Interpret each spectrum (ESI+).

{"title": 1, "precursor": 230.1136, "charge": "1+", "MZ": [70.065,72.081,81.034,84.081,86.096,100.076,115.087,116.071,138.103,159.077,184.108,194.082,212.092,230.113], "intensity": [3142,957,994,964,1140,950,967,1064,6562,973,1410,712,812,10000], "assignment": ["C4H8N+","C4H10N+","C5H5O+","C5H10N+","C5H12N+","C5H10NO+","C5H11N2O+","C5H10NO2+","C7H12N3+","C6H11N2O3+","C8H14N3O2+","","","precursor"]}
Interpretation: C9H16N3O4+; most likely C9H15N3O4 as [M+H]+. No structure assigned. Estimated probability 0.83. Eluted at 0.4 min.

{"title": 2, "precursor": 152.1071, "charge": "1+", "MZ": [110.035,121.065,122.068], "intensity": [605,10000,906], "assignment": ["","C8H9O+",""]}
Interpretation: The ion is C9H14NO+. Estimated probability 1.00. Eluted at 0.4 min.

{"title": 3, "precursor": 173.1289, "charge": "1+", "MZ": [72.081,86.097,113.107,114.092,115.095,116.071,126.037,128.071,128.107,128.951,131.118,156.048,156.138,173.129], "intensity": [1948,4512,598,10000,650,449,644,879,686,688,5625,1177,1876,1532], "assignment": ["C4H10N+","C5H12N+","C6H13N2+","C6H12NO+","","C5H10NO2+","","C6H10NO2+","C7H14NO+","","C6H15N2O+","","","precursor"]}
Interpretation: The ion is C8H17N2O2+. Likely class: Carboxylic acids and derivatives. Possibly formed in the source. Estimated probability 1.00. Eluted at 0.5 min.

{"title": 4, "precursor": 186.0765, "charge": "1+", "MZ": [56.050,70.065,81.034,84.045,98.060,112.076,114.055,116.071,126.055,128.071,144.066,169.061,170.081,186.077], "intensity": [5728,3186,2971,1820,5386,1932,2096,4753,4102,2583,10000,1532,2301,4297], "assignment": ["C3H6N+","C4H8N+","C5H5O+","C4H6NO+","C5H8NO+","C6H10NO+","C5H8NO2+","C5H10NO2+","C6H8NO2+","C6H10NO2+","C6H10NO3+","","","precursor"]}
Interpretation: The ion is C8H12NO4+. Estimated probability 1.00. Eluted at 0.4 min.

{"title": 5, "precursor": 227.1026, "charge": "1+", "MZ": [70.065,74.024,84.044,110.060,111.044,138.055,139.039,154.050,168.029,181.097,182.045,186.040,200.056,209.092], "intensity": [2805,989,3010,984,1119,2467,10000,4304,1078,1625,3452,997,1864,3010], "assignment": ["C4H8N+","C2H4NO2+","C4H6NO+","C6H8NO+","C6H7O2+","C7H8NO2+","C7H7O3+","C7H8NO3+","C7H6NO4+","C9H13N2O2+","C8H8NO4+","","","C10H13N2O3+"]}
Interpretation: C10H15N2O4+; most likely C10H14N2O4 as [M+H]+. No structure assigned. Likely class: Carboxylic acids and derivatives. Estimated probability 0.93. Eluted at 0.6 min.

{"title": 6, "precursor": 298.1286, "charge": "1+", "MZ": [70.065,84.081,110.072,116.071,120.081,131.058,152.082,166.098,229.129,234.113,258.065,262.107,276.075,280.118], "intensity": [3975,4717,3418,2346,4277,2456,3469,4348,4004,9849,2981,8643,5771,10000], "assignment": ["C4H8N+","C5H10N+","","C5H10NO2+","C8H10N+","","","","","C13H16NO3+","","C14H16NO4+","","C14H18NO5+"]}
Interpretation: C14H20NO6+; most likely C14H19NO6 as [M+H]+. No structure assigned. Likely class: Carboxylic acids and derivatives. Estimated probability 0.95. Eluted at 0.6 min.
Candidates for C14H19NO6 [M+H]+, with the chance of each: O=C(O)C(Cc1ccccc1)NCC(=O)C(O)C(O)CO, p=9%; O=C(O)C(Cc1ccccc1)NCC1(O)OCC(O)C1O, p=6%; other, p=85%

{"title": 7, "precursor": 215.1027, "charge": "1+", "MZ": [70.065,72.081,74.060,84.081,116.071,133.076,134.060,137.071,161.071,162.055,179.082,180.066,197.092,215.103], "intensity": [1924,4009,3447,2522,9102,2343,2700,2832,3357,2202,6265,2480,6333,10000], "assignment": ["C4H8N+","C4H10N+","C3H8NO+","C5H10N+","C5H10NO2+","C8H9N2+","C8H8NO+","C7H9N2O+","C9H9N2O+","C9H8NO2+","C9H11N2O2+","C9H10NO3+","C9H13N2O3+","precursor"]}
Interpretation: C9H15N2O4+; most likely C9H14N2O4 as [M+H]+. No structure assigned. Estimated probability 0.89. Eluted at 0.3 min.
Candidates for C9H14N2O4 [M+H]+, with the chance of each: 1-(5-methylpyrazin-2-yl)butane-1,2,3,4-tetrol, Cc1cnc(C(O)C(O)C(O)CO)cn1, p=6%; 1-(6-methylpyrazin-2-yl)butane-1,2,3,4-tetrol, Cc1cncc(C(O)C(O)C(O)CO)n1, p=4%; other, p=90%

{"title": 8, "precursor": 142.0977, "charge": "1+", "MZ": [56.943,58.066,72.081,72.937,73.084,81.045,84.960,95.060,113.964,114.103,123.055,124.059,142.098], "intensity": [501,2205,7310,571,293,650,529,550,1813,2771,2759,308,10000], "assignment": ["","C3H8N+","C4H10N+","","","C4H5N2+","","C5H7N2+","","C5H12N3+","","","precursor"]}
Interpretation: The ion is C6H12N3O+. Estimated probability 0.95. Eluted at 0.4 min.
Candidates for C6H11N3O [M+H]+, with the chance of each: 2-imino-1,5,5-trimethylimidazolidin-4-one, CN1C(=N)NC(=O)C1(C)C, p=31%; other, p=69%

{"title": 9, "precursor": 196.0974, "charge": "1+", "MZ": [84.045,86.097,89.060,94.065,96.044,135.092,136.076,137.071,138.055,166.072,178.087,179.082,180.102,196.097], "intensity": [617,612,745,392,5483,403,395,569,416,413,571,2297,515,10000], "assignment": ["C4H6NO+","","C4H9O2+","C6H8N+","C5H6NO+","","C8H10NO+","","C7H8NO2+","","C10H12NO2+","","","precursor"]}
Interpretation: The ion is C10H14NO3+. Estimated probability 0.97. Eluted at 0.6 min.

{"title": 10, "precursor": 213.1240, "charge": "1+", "MZ": [70.065,72.081,84.081,113.964,122.060,154.098,166.098,167.118,168.113,181.109,195.077,195.113,196.108,213.123], "intensity": [10000,731,790,1294,844,781,964,739,668,1160,778,786,1039,4932], "assignment": ["C4H8N+","C4H10N+","C5H10N+","","C7H8NO+","","","C9H15N2O+","","","","C10H15N2O2+","","precursor"]}
Interpretation: C10H17N2O3+; most likely C10H16N2O3 as [M+H]+. No structure assigned. Likely class: Carboxylic acids and derivatives. Estimated probability 0.92. Eluted at 0.4 min.
Candidates for C10H16N2O3 [M+H]+, with the chance of each: Pro-Pro, O=C(O)C1CCCN1C(=O)C1CCCN1, p=26%; other, p=74%

{"title": 11, "precursor": 274.0918, "charge": "1+", "MZ": [70.065,84.044,84.081,97.028,98.060,116.071,126.055,129.102,130.050,138.055,144.066,168.066,186.076,238.071], "intensity": [1210,1487,1366,1451,703,1158,2654,698,2351,10000,1987,1499,986,812], "assignment": ["C4H8N+","C4H6NO+","C5H10N+","C5H5O2+","C5H8NO+","C5H10NO2+","C6H8NO2+","","C5H8NO3+","C7H8NO2+","C6H10NO3+","C8H10NO3+","C8H12NO4+","C11H12NO5+"]}
Interpretation: Tentative composition C11H16NO7+. Estimated probability 0.81. Eluted at 0.3 min.

{"title": 12, "precursor": 186.0876, "charge": "1+", "MZ": [70.065,72.081,87.055,113.000,114.066,115.050,116.071,126.066,128.071,140.082,142.087,158.092,168.077,186.088], "intensity": [1147,961,549,401,1616,1337,1343,742,1945,1324,543,679,1006,10000], "assignment": ["C4H8N+","C4H10N+","C3H7N2O+","","C4H8N3O+","C4H7N2O2+","C5H10NO2+","C5H8N3O+","C6H10NO2+","C6H10N3O+","","C6H12N3O2+","C7H10N3O2+","precursor"]}
Interpretation: Tentative composition C7H12N3O3+. Estimated probability 0.81. Eluted at 0.3 min.

{"title": 13, "precursor": 273.1444, "charge": "1+", "MZ": [70.065,84.081,86.097,116.071,130.050,130.087,140.107,159.028,179.118,185.129,203.139,227.121,255.134,273.145], "intensity": [3006,9594,1694,1597,2053,7960,6200,4380,6394,4966,5603,2149,2741,10000], "assignment": ["C4H8N+","C5H10N+","C5H12N+","C5H10NO2+","C5H8NO3+","C6H12NO2+","C8H14NO+","","C10H15N2O+","C9H17N2O2+","C9H19N2O3+","","C12H19N2O4+","precursor"]}
Interpretation: C12H21N2O5+; most likely C12H20N2O5 as [M+H]+. No structure assigned. Likely class: Carboxylic acids and derivatives. Estimated probability 0.83. Eluted at 0.4 min.
Candidates for C12H20N2O5 [M+H]+, with the chance of each: NCCCCC(NC(=O)CC=CCC(=O)O)C(=O)O (in silico), p=18%; other, p=82%

{"title": 14, "precursor": 259.0923, "charge": "1+", "MZ": [70.065,84.081,86.097,126.092,127.050,128.054,130.087,173.129], "intensity": [415,1954,1092,490,10000,590,664,961], "assignment": ["","","","","C5H7N2O2+","","",""]}
Interpretation: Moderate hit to 5-Methyluridine, Cc1cn(C2OC(CO)C(O)C2O)c(=O)nc1O; C10H14N2O6 as [M+H]+. The formula is firmer than the structure. Belongs to Nucleosides, nucleotides, and analogues > Pyrimidine nucleosides. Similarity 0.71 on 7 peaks. Eluted at 0.4 min.

{"title": 15, "precursor": 155.0816, "charge": "1+", "MZ": [95.060,109.076,110.071,112.087,137.071,138.075,155.082], "intensity": [5903,509,8364,449,10000,730,2966], "assignment": ["C5H7N2+","C6H9N2+","","","C7H9N2O+","","precursor"]}
Interpretation: C7H11N2O2+; most likely C7H10N2O2 as [M+H]+. No structure assigned. Estimated probability 0.99. Eluted at 0.3 min.
Candidates for C7H10N2O2 [M+H]+, with the chance of each: 3-(1-methylimidazol-4-yl)propanoic acid, Cn1cnc(CCC(=O)O)c1, p=13%; other, p=87%

{"title": 16, "precursor": 284.0992, "charge": "1+", "MZ": [70.065,84.081,110.071,116.071,152.057,153.041], "intensity": [618,951,430,417,9941,10000], "assignment": ["C4H8N+","C5H10N+","C5H8N3+","C5H10NO2+","C5H6N5O+","C5H5N4O2+"]}
Interpretation: C10H14N5O5+; most likely C10H13N5O5 as [M+H]+. No structure assigned. Estimated probability 0.96. Eluted at 0.4 min.
Candidates for C10H13N5O5 [M+H]+, with the chance of each: Guanosine, Nc1nc2c(ncn2C2OC(CO)C(O)C2O)c(=O)[nH]1, p=8%; O=c1[nH]c(NC2OCC(O)C(O)C2O)nc2nc[nH]c12, p=4%; other, p=88%

{"title": 17, "precursor": 265.1118, "charge": "1+", "MZ": [70.065,72.081,84.081,86.060,86.096,104.053,116.071,122.071,123.075,130.087,144.048,150.078,158.997,248.113], "intensity": [913,683,3420,568,539,558,1411,10000,541,2449,2333,587,557,559], "assignment": ["C4H8N+","C4H10N+","C5H10N+","C4H8NO+","C5H12N+","C4H10NS+","","C6H8N3+","","","C6H10NOS+","","",""]}
Interpretation: The ion is C12H17N4OS+. Estimated probability 0.99. Eluted at 0.3 min.

{"title": 18, "precursor": 224.1030, "charge": "1+", "MZ": [84.081,88.076,109.076,112.051,121.076,122.060,148.040,150.055,164.082,179.082,179.118,206.093,207.096,207.113], "intensity": [1229,4946,1079,5908,1024,1179,978,960,2172,1063,1475,10000,981,969], "assignment": ["C5H10N+","C4H10NO+","C6H9N2+","C4H6N3O+","C7H9N2+","C7H8NO+","C8H6NO2+","C8H8NO2+","C8H10N3O+","C9H11N2O2+","","C10H12N3O2+","",""]}
Interpretation: The ion is C10H14N3O3+. Estimated probability 0.97. Eluted at 0.5 min.

{"title": 19, "precursor": 212.1033, "charge": "1+", "MZ": [70.065,84.081,112.087,166.087,166.098,167.082,167.118,170.081,181.109,194.082,195.077,195.113,196.108,212.103], "intensity": [6992,1870,3704,1512,5361,3076,1342,1279,1704,2495,2686,2654,1700,10000], "assignment": ["C4H8N+","C5H10N+","C5H10N3+","","C8H12N3O+","C8H11N2O2+","","C8H12NO3+","","","C9H11N2O3+","","","precursor"]}
Interpretation: C9H14N3O3+; most likely C9H13N3O3 as [M+H]+. No structure assigned. Estimated probability 0.82. Eluted at 0.4 min.

{"title": 20, "precursor": 199.1192, "charge": "1+", "MZ": [70.065,82.065,112.051,112.076,138.103,154.098,155.082,157.072,181.072,181.109,182.082,182.093,182.112,199.119], "intensity": [2957,878,1930,1149,894,1779,829,724,2001,10000,791,2891,789,6880], "assignment": ["C4H8N+","C5H8N+","C4H6N3O+","C6H10NO+","C7H12N3+","C7H12N3O+","C7H11N2O2+","C5H9N4O2+","","C8H13N4O+","","C8H12N3O2+","","precursor"]}
Interpretation: The ion is C8H15N4O2+. Estimated probability 0.99. Eluted at 0.3 min.

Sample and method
Organism: Homo sapiens
MS platform: Q Exactive
Study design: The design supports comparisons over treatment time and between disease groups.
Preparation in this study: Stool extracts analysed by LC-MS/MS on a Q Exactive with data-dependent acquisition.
Material: feces
Time: week 2
Clinical group: inflammatory bowel disease
Data set: Untargeted Metabolomics Samples UCSD
Keywords: untargeted metabolomics, LCMS
Repository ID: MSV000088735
